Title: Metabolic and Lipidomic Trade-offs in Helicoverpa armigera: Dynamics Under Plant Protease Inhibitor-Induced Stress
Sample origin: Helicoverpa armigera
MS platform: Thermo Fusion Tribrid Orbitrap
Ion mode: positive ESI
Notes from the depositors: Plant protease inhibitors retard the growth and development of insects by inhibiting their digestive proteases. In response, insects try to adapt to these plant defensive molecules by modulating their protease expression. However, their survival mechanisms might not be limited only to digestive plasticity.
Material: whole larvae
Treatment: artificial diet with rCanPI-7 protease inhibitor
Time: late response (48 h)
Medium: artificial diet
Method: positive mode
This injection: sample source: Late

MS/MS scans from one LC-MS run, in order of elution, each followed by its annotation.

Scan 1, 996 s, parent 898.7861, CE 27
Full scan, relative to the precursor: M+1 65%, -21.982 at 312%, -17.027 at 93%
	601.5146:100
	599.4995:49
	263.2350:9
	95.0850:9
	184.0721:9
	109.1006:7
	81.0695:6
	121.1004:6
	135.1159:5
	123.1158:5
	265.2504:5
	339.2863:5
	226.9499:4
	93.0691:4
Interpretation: Ion C57H104NO6+, likely [M+NH4]+ of C57H100O6; structure open.

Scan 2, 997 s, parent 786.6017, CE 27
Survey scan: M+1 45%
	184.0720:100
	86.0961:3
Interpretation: Ion formula C44H85NO8P+; adduct and structure open.

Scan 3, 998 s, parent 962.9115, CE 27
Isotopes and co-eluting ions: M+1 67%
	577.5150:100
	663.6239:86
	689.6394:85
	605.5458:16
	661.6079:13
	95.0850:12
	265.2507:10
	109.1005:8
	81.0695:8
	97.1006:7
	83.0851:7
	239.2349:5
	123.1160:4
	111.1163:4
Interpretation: Peaks explained: 663.6239 C43H83O4+, 577.5150 C37H69O4+. [M+NH4]+ of TG 58:1, C61H116O6 (rule-based lipid annotation). Sum composition; the individual chains are not resolved.

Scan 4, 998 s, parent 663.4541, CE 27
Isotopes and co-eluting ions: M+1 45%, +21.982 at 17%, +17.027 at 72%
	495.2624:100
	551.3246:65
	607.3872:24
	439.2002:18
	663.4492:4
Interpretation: Fragments: 607.3872 C38H56O4P+, 551.3246 C34H48O4P+, 495.2624 C30H40O4P+, 439.2002 C26H32O4P+. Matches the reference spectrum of Tris(2,4-di-tert-butylphenyl)phosphate. Formula C42H63O4P, ion [M+H]+, structure CC(C)(C)c1ccc(OP(=O)(Oc2ccc(C(C)(C)C)cc2C(C)(C)C)Oc2ccc(C(C)(C)C)cc2C(C)(C)C)c(C(C)(C)C)c1. No standard was run, so an isomer is possible.

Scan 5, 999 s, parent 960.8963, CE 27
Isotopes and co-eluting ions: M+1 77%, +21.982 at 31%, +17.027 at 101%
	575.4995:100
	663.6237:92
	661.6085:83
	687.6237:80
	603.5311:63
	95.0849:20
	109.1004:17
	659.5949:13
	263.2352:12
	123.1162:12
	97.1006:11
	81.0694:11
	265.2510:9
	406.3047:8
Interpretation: Fragments: 663.6237 C43H83O4+, 575.4995 C37H67O4+. Level 3: TG 58:2 | C61H114O6 | [M+NH4]+. Sum composition; the individual chains are not resolved.

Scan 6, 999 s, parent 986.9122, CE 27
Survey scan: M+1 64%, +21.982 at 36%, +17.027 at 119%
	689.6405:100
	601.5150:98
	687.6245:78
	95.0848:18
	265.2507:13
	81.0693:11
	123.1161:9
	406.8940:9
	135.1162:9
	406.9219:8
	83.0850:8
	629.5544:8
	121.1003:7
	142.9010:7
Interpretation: Lipid: TG 60:3 (C63H116O6, [M+NH4]+). Sum composition; the individual chains are not resolved.

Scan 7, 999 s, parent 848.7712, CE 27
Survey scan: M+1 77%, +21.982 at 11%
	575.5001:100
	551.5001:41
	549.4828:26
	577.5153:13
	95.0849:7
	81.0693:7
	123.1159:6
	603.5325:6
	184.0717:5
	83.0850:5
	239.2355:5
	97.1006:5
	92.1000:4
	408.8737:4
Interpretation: triacylglycerol; TG 50:2; C53H98O6; [M+NH4]+. Only the total of carbons and double bonds is known.

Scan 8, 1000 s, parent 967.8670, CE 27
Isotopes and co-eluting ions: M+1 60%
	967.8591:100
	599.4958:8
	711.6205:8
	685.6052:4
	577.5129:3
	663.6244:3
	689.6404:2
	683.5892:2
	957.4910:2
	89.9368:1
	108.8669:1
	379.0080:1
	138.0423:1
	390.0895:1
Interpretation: Ion formula probably C61H116NaO6+.

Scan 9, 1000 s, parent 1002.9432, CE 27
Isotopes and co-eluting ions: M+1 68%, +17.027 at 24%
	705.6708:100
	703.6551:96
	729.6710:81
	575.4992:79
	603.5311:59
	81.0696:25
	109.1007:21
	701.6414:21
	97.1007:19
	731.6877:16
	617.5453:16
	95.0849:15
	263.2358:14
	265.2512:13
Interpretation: Peaks explained: 705.6708 C46H89O4+, 703.6551 C46H87O4+. Lipid: TG 61:2 (C64H120O6, [M+NH4]+). Sum composition; the individual chains are not resolved.

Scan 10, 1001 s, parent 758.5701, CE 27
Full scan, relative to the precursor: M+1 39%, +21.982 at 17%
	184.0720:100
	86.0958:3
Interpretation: Lipid: PC 34:2 (C42H80NO8P, [M+H]+).

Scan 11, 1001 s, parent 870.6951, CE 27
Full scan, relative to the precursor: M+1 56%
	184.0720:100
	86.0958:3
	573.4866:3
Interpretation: PC 42:2, C50H96NO8P, [M+H]+; phosphatidylcholine by its class-specific fragments.

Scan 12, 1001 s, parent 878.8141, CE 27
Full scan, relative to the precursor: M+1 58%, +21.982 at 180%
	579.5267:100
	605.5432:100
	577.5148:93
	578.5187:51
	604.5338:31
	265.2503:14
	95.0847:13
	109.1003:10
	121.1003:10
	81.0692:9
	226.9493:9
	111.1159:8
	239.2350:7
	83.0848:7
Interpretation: Lipid: TG 52:1 (C55H104O6, [M+NH4]+). Only the total of carbons and double bonds is known.
